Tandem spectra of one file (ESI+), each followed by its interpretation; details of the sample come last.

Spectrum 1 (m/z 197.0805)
59.089 (55); 75.045 (68); 89.041 (65); 91.054 (876) C7H7+; 115.964 (113); 141.830 (61); 151.075 (330) C9H11O2+ loss of CH2O2; 154.063 (430) C8H10O3+•; 169.086 (134) C9H13O3+ loss of CO; 182.058 (246) C9H10O4+•; 197.080 (999) C10H13O4+ (precursor)
Likely formula C10H12O4 ([M+H]+, ion C10H13O4+). Retention 11.1 min.

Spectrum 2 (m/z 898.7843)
55.055 (89) C4H7+; 67.055 (723) C5H7+; 69.070 (340) C5H9+; 79.054 (114) C6H7+; 81.070 (950) C6H9+; 83.086 (242) C6H11+; 93.070 (293) C7H9+; 95.086 (999) C7H11+; 97.101 (155) C7H13+; 107.085 (246) C8H11+; 109.101 (473) C8H13+; 119.085 (93) C9H11+; 121.101 (156) C9H13+; 123.117 (329) C9H15+; 133.101 (86) C10H13+; 135.117 (276) C10H15+; 137.132 (109) C10H17+; 149.133 (82) C11H17+; 263.238 (158) C18H31O+; 599.501 (303) C39H67O4+; 601.516 (510) C39H69O4+; 707.957 (90)
Lipid: TG 54:5 (C57H100O6, [M+NH4]+). Retention 11.5 min.

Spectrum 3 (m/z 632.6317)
82.065 (64) C5H8N+; 252.268 (98) C17H34N+; 264.268 (999) C18H34N+; 265.271 (156); 282.278 (115) C18H36NO+
Lipid: Cer 18:1;O2/24:0 (C42H83NO3, [M+H-H2O]+). Double-bond positions are not determined. Retention 11.5 min.

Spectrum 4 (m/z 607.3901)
57.070 (118) C4H9+; 74.927 (45); 291.306 (51); 327.077 (341) C18H16O4P+; 335.219 (60); 351.906 (60); 383.141 (332) C22H24O4P+; 439.202 (510) C26H32O4P+; 495.265 (999) C30H40O4P+; 496.267 (70); 551.326 (304) C34H48O4P+ loss of C4H8
Likely formula C38H55O4P ([M+H]+, ion C38H56O4P+). Retention 10.6 min.
Ranked candidates for C38H55O4P [M+H]+: 0.15 CC(C)(C)c1ccc(OP(=O)(Oc2ccc(C(C)(C)C)cc2C(C)(C)C)Oc2ccc(C(C)(C)C)cc2C(C)(C)C)cc1 (in silico); 0.14 (2-tert-butylphenyl) bis(2,4-ditert-butylphenyl) phosphate, CC(C)(C)c1ccc(OP(=O)(Oc2ccccc2C(C)(C)C)Oc2ccc(C(C)(C)C)cc2C(C)(C)C)c(C(C)(C)C)c1; 0.71 other

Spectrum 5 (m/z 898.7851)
55.055 (102) C4H7+; 67.054 (583) C5H7+; 69.070 (314) C5H9+; 79.055 (136) C6H7+; 81.070 (999) C6H9+; 83.086 (113) C6H11+; 91.910 (70); 93.070 (268) C7H9+; 95.085 (872) C7H11+; 97.101 (113) C7H13+; 107.085 (111) C8H11+; 109.101 (384) C8H13+; 121.101 (117) C9H13+; 123.117 (312) C9H15+; 135.116 (66) C10H15+; 139.820 (62); 245.227 (87) C18H29+; 263.236 (103) C18H31O+; 599.500 (262); 601.518 (438) C39H69O4+; 611.010 (79); 769.365 (74)
Level 3: TG 54:5 | C57H100O6 | [M+NH4]+. Retention 11.0 min.

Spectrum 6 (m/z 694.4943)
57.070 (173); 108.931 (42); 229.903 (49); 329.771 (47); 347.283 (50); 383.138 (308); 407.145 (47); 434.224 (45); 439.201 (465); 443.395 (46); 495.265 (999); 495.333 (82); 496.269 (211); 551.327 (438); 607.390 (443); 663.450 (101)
Not annotated. Retention 10.6 min.

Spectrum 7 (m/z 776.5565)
55.055 (95) C4H7+; 67.054 (274) C5H7+; 69.070 (104) C5H9+; 79.054 (270) C6H7+; 81.070 (247) C6H9+; 91.054 (238) C7H7+; 93.070 (348) C7H9+; 95.085 (211) C7H11+; 97.065 (48) C6H9O+; 105.070 (189) C8H9+; 107.085 (151) C8H11+; 117.070 (117) C9H9+; 119.085 (109) C9H11+; 121.101 (106) C9H13+; 131.085 (155) C10H11+; 133.101 (81) C10H13+; 143.085 (83) C11H11+; 145.101 (94) C11H13+; 294.313 (223); 385.273 (999) C25H37O3+; 386.278 (152); 392.292 (353) C20H43NO4P+
The ion is C45H79NO7P+. Retention 11.7 min.

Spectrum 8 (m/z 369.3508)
69.070 (120) C5H9+; 81.070 (279) C6H9+; 83.086 (173) C6H11+; 93.070 (100) C7H9+; 95.085 (360) C7H11+; 97.101 (127) C7H13+; 107.085 (145) C8H11+; 109.101 (391) C8H13+; 119.085 (116) C9H11+; 121.101 (146) C9H13+; 123.117 (164) C9H15+; 133.101 (164) C10H13+; 135.117 (399) C10H15+; 147.117 (599) C11H15+; 149.132 (188) C11H17+; 161.132 (490) C12H17+; 175.148 (170) C13H19+; 189.163 (106) C14H21+; 215.179 (127) C16H23+; 243.210 (105) C18H27+; 259.242 (104) C19H31+; 369.351 (999) C27H45+ (precursor)
The ion is C27H45+. Retention 10.1 min.

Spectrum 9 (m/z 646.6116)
252.268 (187) C17H34N+; 264.268 (999) C18H34N+; 265.272 (108); 282.278 (60) C18H36NO+
Fragments are those of a ceramide. Mass fits Cer 18:1;O2/24:2, C42H79NO3, as [M+H]+. Retention 11.2 min.

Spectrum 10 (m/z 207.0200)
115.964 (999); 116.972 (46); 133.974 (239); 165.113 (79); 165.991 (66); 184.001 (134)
No confident match or formula. Retention 9.5 min.

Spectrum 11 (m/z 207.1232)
58.065 (58) C3H8N+; 83.060 (197) C4H7N2+; 90.885 (41); 104.980 (44); 115.964 (966); 124.087 (236) C6H10N3+ loss of C4H5NO; 133.974 (257); 148.087 (507) C8H10N3+ loss of C2H5NO; 165.113 (999) C8H13N4+ loss of C2H2O; 166.097 (372) C8H12N3O+ loss of C2H3N; 190.097 (173) C10H12N3O+ loss of NH3; 207.123 (292) C10H15N4O+ (precursor)
The ion is C10H15N4O+. Retention 11.7 min.

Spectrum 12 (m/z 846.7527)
55.055 (219) C4H7+; 57.070 (363) C4H9+; 67.054 (667) C5H7+; 69.070 (412) C5H9+; 71.086 (305) C5H11+; 79.054 (163) C6H7+; 81.070 (999) C6H9+; 83.086 (480) C6H11+; 85.101 (192) C6H13+; 93.070 (239) C7H9+; 95.085 (999) C7H11+; 97.101 (282) C7H13+; 107.085 (178) C8H11+; 109.101 (413) C8H13+; 121.101 (361) C9H13+; 123.117 (228) C9H15+; 135.117 (256) C10H15+; 263.236 (163) C18H31O+; 547.469 (147); 549.487 (444) C35H65O4+; 573.488 (236) C37H65O4+; 575.503 (417) C37H67O4+
triacylglycerol; TG 50:3; C53H96O6; [M+NH4]+. Sum composition; the individual chains are not resolved. Retention 9.6 min.

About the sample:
Species: Mus musculus
Instrument: Q Exactive
Preparation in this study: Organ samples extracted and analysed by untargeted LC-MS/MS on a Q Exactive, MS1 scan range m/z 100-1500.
This injection: material: brain; sex: female
Study: ABX 3D Mouse Plates 22-28
Repository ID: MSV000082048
